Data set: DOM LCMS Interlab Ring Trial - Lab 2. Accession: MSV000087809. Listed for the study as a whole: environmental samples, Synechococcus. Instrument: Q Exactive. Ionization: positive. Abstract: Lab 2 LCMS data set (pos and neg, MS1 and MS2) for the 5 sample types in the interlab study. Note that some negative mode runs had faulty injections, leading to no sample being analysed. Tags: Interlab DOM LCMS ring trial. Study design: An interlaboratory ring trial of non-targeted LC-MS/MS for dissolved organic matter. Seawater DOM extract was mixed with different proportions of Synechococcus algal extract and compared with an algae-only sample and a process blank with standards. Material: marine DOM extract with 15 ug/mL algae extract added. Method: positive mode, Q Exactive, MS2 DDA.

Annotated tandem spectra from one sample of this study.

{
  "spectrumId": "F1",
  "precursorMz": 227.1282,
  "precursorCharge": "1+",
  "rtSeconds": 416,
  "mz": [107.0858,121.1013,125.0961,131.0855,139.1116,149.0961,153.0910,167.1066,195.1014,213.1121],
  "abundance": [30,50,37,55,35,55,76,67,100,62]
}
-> The ion is C12H19O4+. (p = 1.00).
Annotated peaks: 107.0858: C8H11+ (loss of C4H8O4); 125.0961: C8H13O+ (loss of C4H6O3); 131.0855: C10H11+ (loss of C2H8O4); 139.1116: C9H15O+ (loss of C3H4O3); 149.0961: C10H13O+ (loss of C2H6O3); 153.0910: C9H13O2+ (loss of C3H6O2); 167.1066: C10H15O2+ (loss of C2H4O2); 195.1014: C11H15O3+ (loss of CH4O); 213.1121: C11H17O4+ (loss of CH2)

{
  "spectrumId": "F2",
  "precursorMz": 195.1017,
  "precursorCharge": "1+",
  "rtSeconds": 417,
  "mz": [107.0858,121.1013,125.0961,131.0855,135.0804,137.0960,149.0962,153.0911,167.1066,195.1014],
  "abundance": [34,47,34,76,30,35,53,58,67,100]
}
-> The ion is C11H15O3+. (p = 1.00).
Annotated peaks: 107.0858: C8H11+ (loss of C3H4O3); 125.0961: C8H13O+ (loss of C3H2O2); 131.0855: C10H11+ (loss of CH2O2 + H2O); 135.0804: C9H11O+ (loss of C2H4O2); 149.0962: C10H13O+ (loss of CH2O2); 153.0911: C9H13O2+ (loss of C2H2O); 167.1066: C10H15O2+ (loss of CO); 195.1014: C11H15O3+ precursor

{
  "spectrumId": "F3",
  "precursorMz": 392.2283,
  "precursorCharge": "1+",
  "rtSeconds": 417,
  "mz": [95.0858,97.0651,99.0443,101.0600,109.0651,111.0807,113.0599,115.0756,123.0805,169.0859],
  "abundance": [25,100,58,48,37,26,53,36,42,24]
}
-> Likely formula C18H30O8 ([M+NH4]+, ion C18H34NO8+). (p = 0.95).
Annotated peaks: 95.0858: C7H11+; 97.0651: C6H9O+; 99.0443: C5H7O2+; 101.0600: C5H9O2+; 109.0651: C7H9O+; 111.0807: C7H11O+; 113.0599: C6H9O2+; 115.0756: C6H11O2+; 169.0859: C9H13O3+
Chance of each structure for C18H30O8 [M+NH4]+: CC(OCC1CO1)C(OCC1CO1)C(OCC1CO1)C(C)OCC1CO1, p=7%; C(OCC(COCC1CO1)C(COCC1CO1)COCC1CO1)C1CO1, p=4%; other, p=89%

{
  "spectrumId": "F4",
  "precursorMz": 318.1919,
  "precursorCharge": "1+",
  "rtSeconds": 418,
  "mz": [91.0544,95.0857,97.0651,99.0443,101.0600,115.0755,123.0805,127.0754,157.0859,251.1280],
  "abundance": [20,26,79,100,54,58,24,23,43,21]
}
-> The ion is C15H28NO6+. (p = 0.98).
Annotated peaks: 91.0544: C7H7+; 95.0857: C7H11+; 97.0651: C6H9O+; 99.0443: C5H7O2+; 101.0600: C5H9O2+; 115.0755: C6H11O2+; 127.0754: C7H11O2+ (loss of C8H17NO4); 157.0859: C8H13O3+ (loss of C7H15NO3); 251.1280: C14H19O4+ (loss of CH9NO2)

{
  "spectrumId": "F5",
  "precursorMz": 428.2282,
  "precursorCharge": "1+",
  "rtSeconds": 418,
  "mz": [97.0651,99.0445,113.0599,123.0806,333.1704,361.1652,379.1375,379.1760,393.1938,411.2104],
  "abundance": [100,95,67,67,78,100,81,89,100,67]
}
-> Likely formula C21H30O8 ([M+NH4]+, ion C21H34NO8+). (p = 0.96).
Annotated peaks: 97.0651: C6H9O+; 99.0445: C5H7O2+; 113.0599: C6H9O2+; 333.1704: C19H25O5+ (loss of C2H9NO3); 361.1652: C20H25O6+ (loss of CH9NO2); 379.1760: C20H27O7+ (loss of CH7NO)
